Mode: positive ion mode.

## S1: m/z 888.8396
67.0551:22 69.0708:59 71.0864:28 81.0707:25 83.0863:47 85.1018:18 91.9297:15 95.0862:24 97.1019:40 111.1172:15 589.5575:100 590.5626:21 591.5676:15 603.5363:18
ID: Tentative composition C57H110NO5+. RT 17.2 min.
Peak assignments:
  603.5363: C39H71O4+
  589.5575: C39H73O3+
  111.1172: C8H15+
  97.1019: C7H13+
  95.0862: C7H11+
  85.1018: C6H13+
  83.0863: C6H11+
  81.0707: C6H9+
  71.0864: C5H11+
  69.0708: C5H9+
  67.0551: C5H7+

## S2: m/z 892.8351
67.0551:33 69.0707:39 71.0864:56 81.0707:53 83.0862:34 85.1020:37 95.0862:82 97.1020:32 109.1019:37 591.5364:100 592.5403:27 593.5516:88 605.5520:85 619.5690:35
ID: The ion is C56H110NO6+. Class: Glycerolipids. RT 17.3 min.
Peak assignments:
  619.5690: C40H75O4+
  605.5520: C39H73O4+
  593.5516: C38H73O4+
  591.5364: C38H71O4+
  109.1019: C8H13+
  97.1020: C7H13+
  95.0862: C7H11+
  85.1020: C6H13+
  83.0862: C6H11+
  81.0707: C6H9+
  71.0864: C5H11+
  69.0707: C5H9+
  67.0551: C5H7+

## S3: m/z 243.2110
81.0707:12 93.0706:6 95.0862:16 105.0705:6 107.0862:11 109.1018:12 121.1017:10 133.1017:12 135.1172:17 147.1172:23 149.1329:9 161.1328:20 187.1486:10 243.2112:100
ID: The ion is C18H27+. RT 17.3 min.
Peak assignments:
  243.2112: C18H27+ (precursor)
  187.1486: C14H19+ loss of C4H8
  161.1328: C12H17+ loss of C6H10
  149.1329: C11H17+ loss of C7H10
  147.1172: C11H15+ loss of C7H12
  135.1172: C10H15+
  133.1017: C10H13+
  121.1017: C9H13+
  109.1018: C8H13+
  107.0862: C8H11+
  105.0705: C8H9+
  95.0862: C7H11+
  93.0706: C7H9+
  81.0707: C6H9+

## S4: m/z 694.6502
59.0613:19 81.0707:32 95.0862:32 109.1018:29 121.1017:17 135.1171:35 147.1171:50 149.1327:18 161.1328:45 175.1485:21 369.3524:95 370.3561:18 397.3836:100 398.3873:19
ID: CE 20:2, C47H80O2, [M+NH4]+; cholesteryl ester by its class-specific fragments. RT 17.3 min.
Peak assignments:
  397.3836: C29H49+
  369.3524: C27H45+
  175.1485: C13H19+
  161.1328: C12H17+
  149.1327: C11H17+
  147.1171: C11H15+
  135.1171: C10H15+
  121.1017: C9H13+
  109.1018: C8H13+
  95.0862: C7H11+
  81.0707: C6H9+

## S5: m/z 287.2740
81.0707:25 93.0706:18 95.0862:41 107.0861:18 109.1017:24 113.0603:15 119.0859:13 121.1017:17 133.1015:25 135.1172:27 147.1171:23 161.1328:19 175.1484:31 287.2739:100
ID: The ion is C21H35+. RT 17.3 min.
Peak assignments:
  287.2739: C21H35+ (precursor)
  175.1484: C13H19+
  161.1328: C12H17+
  147.1171: C11H15+
  135.1172: C10H15+
  133.1015: C10H13+
  121.1017: C9H13+
  119.0859: C9H11+
  109.1017: C8H13+
  107.0861: C8H11+
  95.0862: C7H11+
  93.0706: C7H9+
  81.0707: C6H9+

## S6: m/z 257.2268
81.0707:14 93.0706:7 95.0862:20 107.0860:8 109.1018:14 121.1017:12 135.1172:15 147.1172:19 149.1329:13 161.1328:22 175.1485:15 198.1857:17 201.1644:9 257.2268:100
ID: The ion is C19H29+. Class: Steroids and steroid derivatives. RT 17.3 min.
Peak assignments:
  257.2268: C19H29+ (precursor)
  201.1644: C15H21+ loss of C4H8
  175.1485: C13H19+ loss of C6H10
  161.1328: C12H17+ loss of C7H12
  149.1329: C11H17+
  147.1172: C11H15+
  135.1172: C10H15+
  121.1017: C9H13+
  109.1018: C8H13+
  107.0860: C8H11+
  95.0862: C7H11+
  93.0706: C7H9+
  81.0707: C6H9+
Structure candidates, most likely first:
  Androstane-3,17-diol, CC12CCC3C(CCC4CC(O)CCC43C)C1CCC2O as [M+H-2H2O]+: 17%
  CC12CCCC1C1CC=C3CC(O)CCC3(C)C1CC2 as [M+H-H2O]+: 9%
  CC12CCCC=C1CCC1C2CCC2(C)C(O)CCC12 as [M+H-H2O]+: 9%
  something else: 65%

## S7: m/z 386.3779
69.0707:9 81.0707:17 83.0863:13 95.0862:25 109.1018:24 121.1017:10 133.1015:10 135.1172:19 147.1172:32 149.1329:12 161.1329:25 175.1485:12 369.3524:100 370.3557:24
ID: The ion is C27H48N+. Class: Steroids and steroid derivatives. RT 17.3 min.
Peak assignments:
  369.3524: C27H45+ loss of NH3
  175.1485: C13H19+
  161.1329: C12H17+
  149.1329: C11H17+
  147.1172: C11H15+
  135.1172: C10H15+
  133.1015: C10H13+
  121.1017: C9H13+
  109.1018: C8H13+
  95.0862: C7H11+
  83.0863: C6H11+
  81.0707: C6H9+
  69.0707: C5H9+

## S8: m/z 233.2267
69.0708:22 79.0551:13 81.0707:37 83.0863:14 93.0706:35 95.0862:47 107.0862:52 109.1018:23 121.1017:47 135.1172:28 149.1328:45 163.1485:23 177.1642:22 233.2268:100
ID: The ion is C17H29+. RT 17.3 min.
Peak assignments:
  233.2268: C17H29+ (precursor)
  177.1642: C13H21+ loss of C4H8
  163.1485: C12H19+ loss of C5H10
  149.1328: C11H17+ loss of C6H12
  135.1172: C10H15+ loss of C7H14
  121.1017: C9H13+
  109.1018: C8H13+
  107.0862: C8H11+
  95.0862: C7H11+
  93.0706: C7H9+
  83.0863: C6H11+
  81.0707: C6H9+
  79.0551: C6H7+
  69.0708: C5H9+
Structure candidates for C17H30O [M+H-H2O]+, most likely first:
  heptadeca-7,9,12-trien-6-ol, CCCCC=CCC=CC=CC(O)CCCCC: 11%
  C=CCCCCCC(O)C=CC=CCCCCC (in silico): 4%
  something else: 85%

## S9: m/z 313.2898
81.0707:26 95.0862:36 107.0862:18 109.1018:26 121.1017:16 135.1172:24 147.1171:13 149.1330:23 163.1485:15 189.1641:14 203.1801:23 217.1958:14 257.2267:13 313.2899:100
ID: The ion is C23H37+. RT 17.3 min.
Peak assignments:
  313.2899: C23H37+ (precursor)
  257.2267: C19H29+ loss of C4H8
  217.1958: C16H25+ loss of C7H12
  203.1801: C15H23+
  189.1641: C14H21+
  163.1485: C12H19+
  149.1330: C11H17+
  147.1171: C11H15+
  135.1172: C10H15+
  121.1017: C9H13+
  109.1018: C8H13+
  107.0862: C8H11+
  95.0862: C7H11+
  81.0707: C6H9+

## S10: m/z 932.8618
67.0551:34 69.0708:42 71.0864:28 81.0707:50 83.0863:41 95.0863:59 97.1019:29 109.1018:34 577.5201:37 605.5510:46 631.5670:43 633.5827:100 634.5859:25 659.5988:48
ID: The ion is C59H114NO6+. RT 17.3 min.
Peak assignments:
  659.5988: C43H79O4+
  633.5827: C41H77O4+
  631.5670: C41H75O4+
  605.5510: C39H73O4+
  577.5201: C37H69O4+
  109.1018: C8H13+
  97.1019: C7H13+
  95.0863: C7H11+
  83.0863: C6H11+
  81.0707: C6H9+
  71.0864: C5H11+
  69.0708: C5H9+
  67.0551: C5H7+

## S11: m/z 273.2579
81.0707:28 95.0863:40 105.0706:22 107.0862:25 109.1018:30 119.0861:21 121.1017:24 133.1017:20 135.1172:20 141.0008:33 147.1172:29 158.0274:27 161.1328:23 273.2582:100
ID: The ion is C20H33+. RT 17.3 min.
Peak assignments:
  273.2582: C20H33+ (precursor)
  161.1328: C12H17+
  147.1172: C11H15+
  135.1172: C10H15+
  133.1017: C10H13+
  121.1017: C9H13+
  119.0861: C9H11+
  109.1018: C8H13+
  107.0862: C8H11+
  105.0706: C8H9+
  95.0863: C7H11+
  81.0707: C6H9+

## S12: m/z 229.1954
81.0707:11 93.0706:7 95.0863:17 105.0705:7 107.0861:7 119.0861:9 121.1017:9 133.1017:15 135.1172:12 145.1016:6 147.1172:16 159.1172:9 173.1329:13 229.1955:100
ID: The ion is C17H25+. RT 17.3 min.
Peak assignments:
  229.1955: C17H25+ (precursor)
  173.1329: C13H17+ loss of C4H8
  159.1172: C12H15+ loss of C5H10
  147.1172: C11H15+ loss of C6H10
  145.1016: C11H13+ loss of C6H12
  135.1172: C10H15+ loss of C7H10
  133.1017: C10H13+ loss of C7H12
  121.1017: C9H13+
  119.0861: C9H11+
  107.0861: C8H11+
  105.0705: C8H9+
  95.0863: C7H11+
  93.0706: C7H9+
  81.0707: C6H9+

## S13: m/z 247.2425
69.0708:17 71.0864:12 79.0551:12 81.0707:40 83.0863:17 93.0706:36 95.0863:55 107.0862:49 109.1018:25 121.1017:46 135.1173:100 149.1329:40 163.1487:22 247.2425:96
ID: The ion is C18H31+. RT 17.3 min.
Peak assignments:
  247.2425: C18H31+ (precursor)
  163.1487: C12H19+ loss of C6H12
  149.1329: C11H17+ loss of C7H14
  135.1173: C10H15+
  121.1017: C9H13+
  109.1018: C8H13+
  107.0862: C8H11+
  95.0863: C7H11+
  93.0706: C7H9+
  83.0863: C6H11+
  81.0707: C6H9+
  79.0551: C6H7+
  71.0864: C5H11+
  69.0708: C5H9+

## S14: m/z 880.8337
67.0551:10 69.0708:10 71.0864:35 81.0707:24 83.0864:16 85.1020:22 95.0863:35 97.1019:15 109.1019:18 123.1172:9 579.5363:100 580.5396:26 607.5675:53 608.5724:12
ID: Lipid: TG 52:0 (C55H106O6, [M+NH4]+). RT 17.3 min.
Peak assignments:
  607.5675: C39H75O4+
  579.5363: C37H71O4+
  123.1172: C9H15+
  109.1019: C8H13+
  97.1019: C7H13+
  95.0863: C7H11+
  85.1020: C6H13+
  83.0864: C6H11+
  81.0707: C6H9+
  71.0864: C5H11+
  69.0708: C5H9+
  67.0551: C5H7+

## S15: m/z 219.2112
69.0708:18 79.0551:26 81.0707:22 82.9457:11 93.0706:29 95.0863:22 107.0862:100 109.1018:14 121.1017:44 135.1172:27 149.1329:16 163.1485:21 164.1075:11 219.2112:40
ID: The ion is C16H27+. RT 17.3 min.
Peak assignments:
  219.2112: C16H27+ (precursor)
  163.1485: C12H19+ loss of C4H8
  149.1329: C11H17+ loss of C5H10
  135.1172: C10H15+ loss of C6H12
  121.1017: C9H13+ loss of C7H14
  109.1018: C8H13+
  107.0862: C8H11+
  95.0863: C7H11+
  93.0706: C7H9+
  81.0707: C6H9+
  79.0551: C6H7+
  69.0708: C5H9+

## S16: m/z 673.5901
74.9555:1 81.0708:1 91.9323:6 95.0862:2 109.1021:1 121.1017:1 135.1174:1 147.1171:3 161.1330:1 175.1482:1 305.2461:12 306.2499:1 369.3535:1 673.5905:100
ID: C45H78NaO2+; most likely C45H78O2 as [M+Na]+. No structure assigned. Class: Steroids and steroid derivatives. RT 17.4 min.
Peak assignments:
  673.5905: C45H78NaO2+ (precursor)
  305.2461: C18H34NaO2+
  175.1482: C13H19+
  161.1330: C12H17+
  147.1171: C11H15+
  135.1174: C10H15+
  121.1017: C9H13+
  109.1021: C8H13+
  95.0862: C7H11+
  81.0708: C6H9+

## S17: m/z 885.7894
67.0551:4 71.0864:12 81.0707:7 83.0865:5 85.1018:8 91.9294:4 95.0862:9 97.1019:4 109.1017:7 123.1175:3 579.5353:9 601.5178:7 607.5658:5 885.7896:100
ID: C55H106NaO6+; most likely C55H106O6 as [M+Na]+. No structure assigned. RT 17.4 min.
Peak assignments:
  885.7896: C55H106NaO6+ (precursor)
  601.5178: C37H70NaO4+
  123.1175: C9H15+
  109.1017: C8H13+
  97.1019: C7H13+
  95.0862: C7H11+
  85.1018: C6H13+
  83.0865: C6H11+
  81.0707: C6H9+
  71.0864: C5H11+
  67.0551: C5H7+

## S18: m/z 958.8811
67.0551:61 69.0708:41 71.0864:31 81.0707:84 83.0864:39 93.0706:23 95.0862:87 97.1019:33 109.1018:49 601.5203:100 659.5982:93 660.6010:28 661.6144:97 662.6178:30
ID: The ion is C61H116NO6+. Class: Glycerolipids. RT 17.4 min.
Peak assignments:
  661.6144: C43H81O4+
  659.5982: C43H79O4+
  601.5203: C39H69O4+
  109.1018: C8H13+
  97.1019: C7H13+
  95.0862: C7H11+
  93.0706: C7H9+
  83.0864: C6H11+
  81.0707: C6H9+
  71.0864: C5H11+
  69.0708: C5H9+
  67.0551: C5H7+

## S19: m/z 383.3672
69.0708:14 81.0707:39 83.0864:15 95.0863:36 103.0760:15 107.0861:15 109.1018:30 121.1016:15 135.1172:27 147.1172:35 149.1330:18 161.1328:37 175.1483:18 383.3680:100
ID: The ion is C28H47+. Class: Steroids and steroid derivatives. RT 17.4 min.
Peak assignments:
  383.3680: C28H47+ (precursor)
  175.1483: C13H19+
  161.1328: C12H17+
  149.1330: C11H17+
  147.1172: C11H15+
  135.1172: C10H15+
  121.1016: C9H13+
  109.1018: C8H13+
  107.0861: C8H11+
  95.0863: C7H11+
  83.0864: C6H11+
  81.0707: C6H9+
  69.0708: C5H9+
Structure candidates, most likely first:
  Campesterol, CC(C)C(C)CCC(C)C1CCC2C3CC=C4CC(O)CCC4(C)C3CCC12C as [M+H-H2O]+: 26%
  6alpha-hydroxycampestanol, CC(C)C(C)CCC(C)C1CCC2C3CC(O)C4CC(O)CCC4(C)C3CCC12C as [M+H-2H2O]+: 4%
  something else: 70%

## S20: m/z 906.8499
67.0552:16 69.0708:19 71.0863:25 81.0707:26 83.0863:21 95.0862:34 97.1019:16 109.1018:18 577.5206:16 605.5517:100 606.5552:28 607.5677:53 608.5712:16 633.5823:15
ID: triacylglycerol; TG 54:1; C57H108O6; [M+NH4]+. Sum composition; the individual chains are not resolved. RT 17.4 min.
Peak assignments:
  633.5823: C41H77O4+
  607.5677: C39H75O4+
  605.5517: C39H73O4+
  577.5206: C37H69O4+
  109.1018: C8H13+
  97.1019: C7H13+
  95.0862: C7H11+
  83.0863: C6H11+
  81.0707: C6H9+
  71.0863: C5H11+
  69.0708: C5H9+
  67.0552: C5H7+

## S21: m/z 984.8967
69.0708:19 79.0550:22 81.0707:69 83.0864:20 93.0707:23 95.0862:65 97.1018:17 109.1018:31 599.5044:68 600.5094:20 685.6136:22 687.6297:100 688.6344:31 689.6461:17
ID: triacylglycerol; TG 60:4; C63H114O6; [M+NH4]+. RT 17.4 min.
Peak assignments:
  689.6461: C45H85O4+
  687.6297: C45H83O4+
  685.6136: C45H81O4+
  599.5044: C39H67O4+
  109.1018: C8H13+
  97.1018: C7H13+
  95.0862: C7H11+
  93.0707: C7H9+
  83.0864: C6H11+
  81.0707: C6H9+
  79.0550: C6H7+
  69.0708: C5H9+

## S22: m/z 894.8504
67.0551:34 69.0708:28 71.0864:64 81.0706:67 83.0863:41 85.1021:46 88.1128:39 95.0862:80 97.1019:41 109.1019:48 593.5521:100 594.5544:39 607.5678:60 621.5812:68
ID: The ion is C56H112NO6+. Class: Glycerolipids. RT 17.5 min.
Peak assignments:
  621.5812: C40H77O4+
  607.5678: C39H75O4+
  593.5521: C38H73O4+
  109.1019: C8H13+
  97.1019: C7H13+
  95.0862: C7H11+
  85.1021: C6H13+
  83.0863: C6H11+
  81.0706: C6H9+
  71.0864: C5H11+
  69.0708: C5H9+
  67.0551: C5H7+

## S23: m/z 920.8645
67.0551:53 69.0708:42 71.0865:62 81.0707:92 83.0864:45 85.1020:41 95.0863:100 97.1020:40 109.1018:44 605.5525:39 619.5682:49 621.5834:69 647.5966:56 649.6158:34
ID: The ion is C58H114NO6+. Class: Glycerolipids. RT 17.5 min.
Peak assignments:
  649.6158: C42H81O4+
  647.5966: C42H79O4+
  621.5834: C40H77O4+
  619.5682: C40H75O4+
  605.5525: C39H73O4+
  109.1018: C8H13+
  97.1020: C7H13+
  95.0863: C7H11+
  85.1020: C6H13+
  83.0864: C6H11+
  81.0707: C6H9+
  71.0865: C5H11+
  69.0708: C5H9+
  67.0551: C5H7+

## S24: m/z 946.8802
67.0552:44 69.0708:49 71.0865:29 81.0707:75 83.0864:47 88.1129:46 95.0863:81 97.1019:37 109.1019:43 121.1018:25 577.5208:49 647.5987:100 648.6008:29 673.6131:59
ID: The ion is C60H116NO6+. Class: Glycerolipids. RT 17.5 min.
Peak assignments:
  673.6131: C44H81O4+
  647.5987: C42H79O4+
  577.5208: C37H69O4+
  121.1018: C9H13+
  109.1019: C8H13+
  97.1019: C7H13+
  95.0863: C7H11+
  83.0864: C6H11+
  81.0707: C6H9+
  71.0865: C5H11+
  69.0708: C5H9+
  67.0552: C5H7+

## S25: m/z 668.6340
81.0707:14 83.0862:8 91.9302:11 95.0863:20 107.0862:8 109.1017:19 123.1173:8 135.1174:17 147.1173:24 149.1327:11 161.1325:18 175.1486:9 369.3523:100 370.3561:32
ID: Level 3: CE 18:1 | C45H78O2 | [M+NH4]+. RT 17.5 min.
Peak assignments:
  369.3523: C27H45+
  175.1486: C13H19+
  161.1325: C12H17+
  149.1327: C11H17+
  147.1173: C11H15+
  135.1174: C10H15+
  123.1173: C9H15+
  109.1017: C8H13+
  107.0862: C8H11+
  95.0863: C7H11+
  83.0862: C6H11+
  81.0707: C6H9+

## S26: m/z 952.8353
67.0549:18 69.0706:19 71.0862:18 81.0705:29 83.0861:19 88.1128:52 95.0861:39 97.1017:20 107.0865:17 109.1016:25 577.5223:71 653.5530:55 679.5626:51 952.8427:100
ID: The ion is C61H110NO6+. Class: Glycerolipids. RT 17.5 min.
Peak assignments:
  952.8427: C61H110NO6+ (precursor)
  679.5626: C44H73NO4+•
  653.5530: C43H73O4+
  577.5223: C37H69O4+
  109.1016: C8H13+
  107.0865: C8H11+
  97.1017: C7H13+
  95.0861: C7H11+
  83.0861: C6H11+
  81.0705: C6H9+
  71.0862: C5H11+
  69.0706: C5H9+
  67.0549: C5H7+

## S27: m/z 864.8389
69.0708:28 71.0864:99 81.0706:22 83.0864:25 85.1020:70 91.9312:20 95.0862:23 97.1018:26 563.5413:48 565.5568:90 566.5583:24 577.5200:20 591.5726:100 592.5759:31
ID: The ion is C55H110NO5+. Class: Glycerolipids. RT 17.5 min.
Peak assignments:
  591.5726: C39H75O3+
  565.5568: C37H73O3+
  563.5413: C37H71O3+
  97.1018: C7H13+
  95.0862: C7H11+
  85.1020: C6H13+
  83.0864: C6H11+
  81.0706: C6H9+
  71.0864: C5H11+
  69.0708: C5H9+

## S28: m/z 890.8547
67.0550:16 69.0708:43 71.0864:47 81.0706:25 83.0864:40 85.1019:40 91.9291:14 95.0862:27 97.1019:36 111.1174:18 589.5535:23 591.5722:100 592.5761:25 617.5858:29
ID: Tentative composition C57H112NO5+. RT 17.5 min.
Peak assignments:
  617.5858: C41H77O3+
  591.5722: C39H75O3+
  111.1174: C8H15+
  97.1019: C7H13+
  95.0862: C7H11+
  85.1019: C6H13+
  83.0864: C6H11+
  81.0706: C6H9+
  71.0864: C5H11+
  69.0708: C5H9+
  67.0550: C5H7+

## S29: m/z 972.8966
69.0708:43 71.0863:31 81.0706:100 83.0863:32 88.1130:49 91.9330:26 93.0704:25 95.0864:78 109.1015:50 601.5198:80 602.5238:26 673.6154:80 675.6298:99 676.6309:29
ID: The ion is C62H118NO6+. Class: Glycerolipids. RT 17.6 min.
Peak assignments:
  675.6298: C44H83O4+
  673.6154: C44H81O4+
  601.5198: C39H69O4+
  109.1015: C8H13+
  95.0864: C7H11+
  93.0704: C7H9+
  83.0863: C6H11+
  81.0706: C6H9+
  71.0863: C5H11+
  69.0708: C5H9+

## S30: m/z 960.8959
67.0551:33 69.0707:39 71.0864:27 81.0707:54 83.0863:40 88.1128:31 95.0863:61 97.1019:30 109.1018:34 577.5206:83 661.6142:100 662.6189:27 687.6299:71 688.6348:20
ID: The ion is C61H118NO6+. Class: Glycerolipids. RT 17.6 min.
Peak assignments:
  687.6299: C45H83O4+
  661.6142: C43H81O4+
  577.5206: C37H69O4+
  109.1018: C8H13+
  97.1019: C7H13+
  95.0863: C7H11+
  83.0863: C6H11+
  81.0707: C6H9+
  71.0864: C5H11+
  69.0707: C5H9+
  67.0551: C5H7+

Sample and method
Species: Homo sapiens
Acquired on: Q-Exactive
Preparation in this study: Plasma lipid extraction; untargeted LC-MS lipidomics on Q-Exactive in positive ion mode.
Clinical group: normal control
Material: plasma
Method: positive mode LC-MS, Q-Exactive
Dataset: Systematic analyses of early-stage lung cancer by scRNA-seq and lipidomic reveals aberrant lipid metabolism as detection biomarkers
